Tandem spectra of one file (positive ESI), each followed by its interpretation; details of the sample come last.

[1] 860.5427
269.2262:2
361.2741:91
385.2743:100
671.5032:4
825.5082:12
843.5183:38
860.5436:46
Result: Tentative composition C48H79NO10P+. Retention time: 4.7 min.
Assigned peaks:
- 860.5436 C48H79NO10P+ (precursor)
- 843.5183 C48H76O10P+
- 825.5082 C48H74O9P+
- 385.2743 C25H37O3+
- 361.2741 C23H37O3+

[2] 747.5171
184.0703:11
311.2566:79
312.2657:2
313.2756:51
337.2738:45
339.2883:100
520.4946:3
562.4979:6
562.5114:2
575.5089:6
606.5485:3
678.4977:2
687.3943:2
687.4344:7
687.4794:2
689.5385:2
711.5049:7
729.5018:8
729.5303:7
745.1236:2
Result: Likely formula C40H75O10P ([M+H]+, ion C40H76O10P+). Class: Glycerophospholipids. (p = 0.95). Retention time: 5.1 min.
Assigned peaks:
- 729.5018 C40H74O9P+
- 339.2883 C21H39O3+
- 337.2738 C21H37O3+
- 311.2566 C19H35O3+

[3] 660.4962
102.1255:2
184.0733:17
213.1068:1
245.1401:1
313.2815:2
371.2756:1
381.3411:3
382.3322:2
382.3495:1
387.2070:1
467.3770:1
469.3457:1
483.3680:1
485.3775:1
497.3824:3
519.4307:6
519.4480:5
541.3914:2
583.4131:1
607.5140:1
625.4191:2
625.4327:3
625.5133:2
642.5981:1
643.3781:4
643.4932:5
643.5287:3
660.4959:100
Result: Lipid: PC O-28:2 (C36H70NO7P, [M+H]+). Only the total of carbons and double bonds is known. Retention time: 4.8 min.
Assigned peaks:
- 660.4959 C36H71NO7P+ (precursor)
- 583.4131 C33H60O6P+
- 541.3914 C30H56NO5P+•
- 485.3775 C28H54O4P+
- 469.3457 C27H50O4P+
- 382.3322 C23H44NO3+
- 184.0733 C5H15NO4P+

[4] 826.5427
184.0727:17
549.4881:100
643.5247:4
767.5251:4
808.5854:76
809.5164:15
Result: phosphatidylinositol; PI 32:1; C41H77O13P; [M+NH4]+. Retention time: 5.2 min.
Assigned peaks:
- 809.5164 C41H78O13P+
- 549.4881 C35H65O4+

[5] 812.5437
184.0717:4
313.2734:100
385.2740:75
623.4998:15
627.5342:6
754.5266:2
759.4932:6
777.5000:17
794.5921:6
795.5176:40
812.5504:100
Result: [M+NH4]+ of C44H75O10P. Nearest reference: BMP 16:0_22:6; the fit is partial. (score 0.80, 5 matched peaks). Retention time: 5.1 min.
Assigned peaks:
- 812.5504 C44H79NO10P+ (precursor)
- 385.2740 C25H37O3+
- 313.2734 C19H37O3+
- 184.0717 C5H15NO4P+

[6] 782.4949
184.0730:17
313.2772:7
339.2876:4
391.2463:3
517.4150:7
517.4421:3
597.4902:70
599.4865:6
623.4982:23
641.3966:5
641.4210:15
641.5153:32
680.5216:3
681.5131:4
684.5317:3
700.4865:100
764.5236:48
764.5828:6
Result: PS 36:5, C42H72NO10P, [M+H]+; phosphatidylserine by its class-specific fragments. Retention time: 5.1 min.
Assigned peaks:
- 700.4865 C38H71NO8P+
- 641.5153 C41H69O5+
- 599.4865 C35H67O7+
- 597.4902 C39H65O4+

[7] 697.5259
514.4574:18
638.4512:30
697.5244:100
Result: Lipid SM 32:1;O2 (C37H75N2O6P, [M+Na]+); chains and positions are not fixed. (p = 0.96). Retention time: 5.1 min.
Assigned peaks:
- 697.5244 C37H75N2NaO6P+ (precursor)
- 638.4512 C34H66NNaO6P+

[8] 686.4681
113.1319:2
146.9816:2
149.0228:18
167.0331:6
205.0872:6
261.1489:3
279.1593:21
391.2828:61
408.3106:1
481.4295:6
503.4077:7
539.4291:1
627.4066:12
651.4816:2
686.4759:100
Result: Not annotated. Retention time: 4.8 min.

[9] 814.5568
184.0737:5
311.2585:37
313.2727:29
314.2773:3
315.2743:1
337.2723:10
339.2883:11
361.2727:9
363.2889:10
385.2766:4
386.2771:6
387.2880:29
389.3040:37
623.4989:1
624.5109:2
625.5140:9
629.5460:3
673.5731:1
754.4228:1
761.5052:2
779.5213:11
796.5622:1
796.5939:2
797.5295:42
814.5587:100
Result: Likely formula C44H77O10P ([M+NH4]+, ion C44H81NO10P+). Class: Glycerophospholipids. (p = 0.92). Retention time: 5.1 min.
Assigned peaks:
- 814.5587 C44H81NO10P+ (precursor)
- 797.5295 C44H78O10P+
- 779.5213 C44H76O9P+
- 761.5052 C44H74O8P+
- 629.5460 C41H73O4+
- 624.5109 C37H71NO4P+
- 389.3040 C25H41O3+
- 387.2880 C25H39O3+
- 385.2766 C28H35N+•
- 363.2889 C23H39O3+
- 361.2727 C23H37O3+
- 339.2883 C21H39O3+
- 337.2723 C21H37O3+
- 313.2727 C19H37O3+
- 311.2585 C19H35O3+
- 184.0737 C5H15NO4P+

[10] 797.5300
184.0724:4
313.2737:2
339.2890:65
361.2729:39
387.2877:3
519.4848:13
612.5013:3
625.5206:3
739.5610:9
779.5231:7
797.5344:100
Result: Tentative composition C44H78O10P+. Retention time: 5.3 min.
Assigned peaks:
- 797.5344 C44H78O10P+ (precursor)
- 779.5231 C44H76O9P+
- 625.5206 C41H69O4+
- 387.2877 C25H39O3+
- 361.2729 C23H37O3+
- 339.2890 C21H39O3+

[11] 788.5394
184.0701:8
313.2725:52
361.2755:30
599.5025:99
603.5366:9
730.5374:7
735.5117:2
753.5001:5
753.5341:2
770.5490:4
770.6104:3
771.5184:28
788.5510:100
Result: Composition C42H79NO10P+; not identified further. Class: Glycerophospholipids. (p = 0.92). Retention time: 5.2 min.
Assigned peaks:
- 788.5510 C42H79NO10P+ (precursor)
- 771.5184 C42H76O10P+
- 753.5001 C42H74O9P+
- 730.5374 C40H77NO8P+
- 603.5366 C39H71O4+
- 599.5025 C39H67O4+
- 313.2725 C19H37O3+

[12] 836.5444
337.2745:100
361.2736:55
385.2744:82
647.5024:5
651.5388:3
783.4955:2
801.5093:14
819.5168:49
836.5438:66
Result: Likely formula C46H75O10P ([M+NH4]+, ion C46H79NO10P+). Class: Glycerophospholipids. (p = 0.99). Retention time: 4.7 min.
Assigned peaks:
- 836.5438 C46H79NO10P+ (precursor)
- 819.5168 C46H76O10P+
- 801.5093 C46H74O9P+
- 385.2744 C25H37O3+
- 361.2736 C23H37O3+
- 337.2745 C21H37O3+

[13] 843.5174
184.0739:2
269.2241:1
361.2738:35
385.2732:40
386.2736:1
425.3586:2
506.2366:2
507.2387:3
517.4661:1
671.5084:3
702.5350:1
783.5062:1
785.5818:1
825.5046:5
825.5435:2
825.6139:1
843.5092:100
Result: Tentative composition C48H76O10P+. Retention time: 4.7 min.
Assigned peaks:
- 843.5092 C48H76O10P+ (precursor)
- 825.5046 C48H74O9P+
- 507.2387 C30H35O7+
- 361.2738 C23H37O3+

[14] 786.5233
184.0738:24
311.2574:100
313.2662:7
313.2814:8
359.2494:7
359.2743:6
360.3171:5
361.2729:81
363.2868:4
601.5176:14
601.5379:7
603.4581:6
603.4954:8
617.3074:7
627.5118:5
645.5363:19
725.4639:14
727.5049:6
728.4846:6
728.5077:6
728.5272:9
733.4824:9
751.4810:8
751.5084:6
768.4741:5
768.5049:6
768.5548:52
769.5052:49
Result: Composition C42H77NO10P+; not identified further. Class: Glycerophospholipids. (p = 0.98). Retention time: 4.7 min.
Assigned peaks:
- 769.5052 C42H74O10P+
- 733.4824 C42H70O8P+
- 728.4846 C39H71NO9P+
- 725.4639 C39H68NO9P+•
- 645.5363 C41H74O3P+
- 627.5118 C37H72O5P+
- 603.4954 C38H67O5+
- 603.4581 C37H63O6+
- 601.5379 C36H73O6+
- 601.5176 C39H69O4+
- 361.2729 C23H37O3+
- 359.2743 C27H35+
- 311.2574 C19H35O3+
- 184.0738 C5H15NO4P+

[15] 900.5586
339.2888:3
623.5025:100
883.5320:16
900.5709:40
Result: [M+NH4]+ of PI 38:6, C47H79O13P (rule-based lipid annotation). Retention time: 5.0 min.
Assigned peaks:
- 883.5320 C47H80O13P+

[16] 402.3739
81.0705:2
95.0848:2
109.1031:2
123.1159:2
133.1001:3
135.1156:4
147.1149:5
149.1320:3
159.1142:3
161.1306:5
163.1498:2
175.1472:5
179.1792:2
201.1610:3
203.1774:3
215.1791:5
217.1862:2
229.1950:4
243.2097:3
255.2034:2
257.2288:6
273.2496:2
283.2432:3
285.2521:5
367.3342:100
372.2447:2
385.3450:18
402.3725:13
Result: Composition C27H48NO+; not identified further. Class: Steroids and steroid derivatives. (p = 1.00). Retention time: 5.3 min.
Assigned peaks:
- 402.3725 C27H48NO+ (precursor)
- 385.3450 C27H45O+
- 367.3342 C27H43+
- 215.1791 C16H23+
- 175.1472 C13H19+

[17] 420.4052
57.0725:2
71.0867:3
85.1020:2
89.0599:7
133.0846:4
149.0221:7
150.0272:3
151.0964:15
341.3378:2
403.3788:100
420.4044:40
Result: Likely formula C24H50O4 ([M+NH4]+, ion C24H54NO4+). (p = 0.92). Retention time: 4.7 min.
Assigned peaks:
- 420.4044 C24H54NO4+ (precursor)
- 403.3788 C24H51O4+
- 151.0964 C6H15O4+
Chance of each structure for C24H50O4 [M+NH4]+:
- 2-[2-(2-octadecoxyethoxy)ethoxy]ethanol, CCCCCCCCCCCCCCCCCCOCCOCCOCCO (0.30)
- CC(CCOCCOCCOCCOCCC(C)CC(C)(C)C)CC(C)(C)C (0.03)
- none of these (0.67)

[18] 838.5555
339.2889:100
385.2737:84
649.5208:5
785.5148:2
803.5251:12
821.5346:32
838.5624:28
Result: Tentative composition C46H81NO10P+. Retention time: 5.2 min.
Assigned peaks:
- 838.5624 C46H81NO10P+ (precursor)
- 821.5346 C46H78O10P+
- 803.5251 C46H76O9P+
- 385.2737 C25H37O3+
- 339.2889 C21H39O3+

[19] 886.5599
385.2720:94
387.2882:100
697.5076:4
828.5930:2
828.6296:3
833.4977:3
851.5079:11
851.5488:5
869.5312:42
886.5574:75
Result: Likely formula C50H77O10P ([M+NH4]+, ion C50H81NO10P+). Class: Glycerophospholipids. (p = 0.97). Retention time: 4.9 min.
Assigned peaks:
- 886.5574 C50H81NO10P+ (precursor)
- 869.5312 C50H78O10P+
- 387.2882 C25H39O3+

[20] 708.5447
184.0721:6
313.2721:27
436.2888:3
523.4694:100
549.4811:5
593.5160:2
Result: Not annotated. Retention time: 5.1 min.

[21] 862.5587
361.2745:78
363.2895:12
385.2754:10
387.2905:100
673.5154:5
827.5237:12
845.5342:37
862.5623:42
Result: Likely formula C48H77O10P ([M+NH4]+, ion C48H81NO10P+). (p = 0.98). Retention time: 4.9 min.
Assigned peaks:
- 862.5623 C48H81NO10P+ (precursor)
- 845.5342 C48H78O10P+
- 827.5237 C48H76O9P+
- 387.2905 C25H39O3+
- 363.2895 C23H39O3+
- 361.2745 C23H37O3+

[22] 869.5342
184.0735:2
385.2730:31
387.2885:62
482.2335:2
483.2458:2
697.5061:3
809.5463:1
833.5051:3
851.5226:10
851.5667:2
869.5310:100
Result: Tentative composition C50H78O10P+. Retention time: 4.8 min.
Assigned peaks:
- 869.5310 C50H78O10P+ (precursor)
- 851.5226 C50H76O9P+
- 833.5051 C50H74O8P+
- 387.2885 C25H39O3+

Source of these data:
Sample origin: Mus musculus
Material: macrophages
Method: QTOF positive mode
Genotype: RAGE knockout
Treatment: BSA (control)
Title: Metabolomics Workbench ST000684 - GNPS - Effect of fatty acids on macrophage (wild type versus knockout) lipid levels
MassIVE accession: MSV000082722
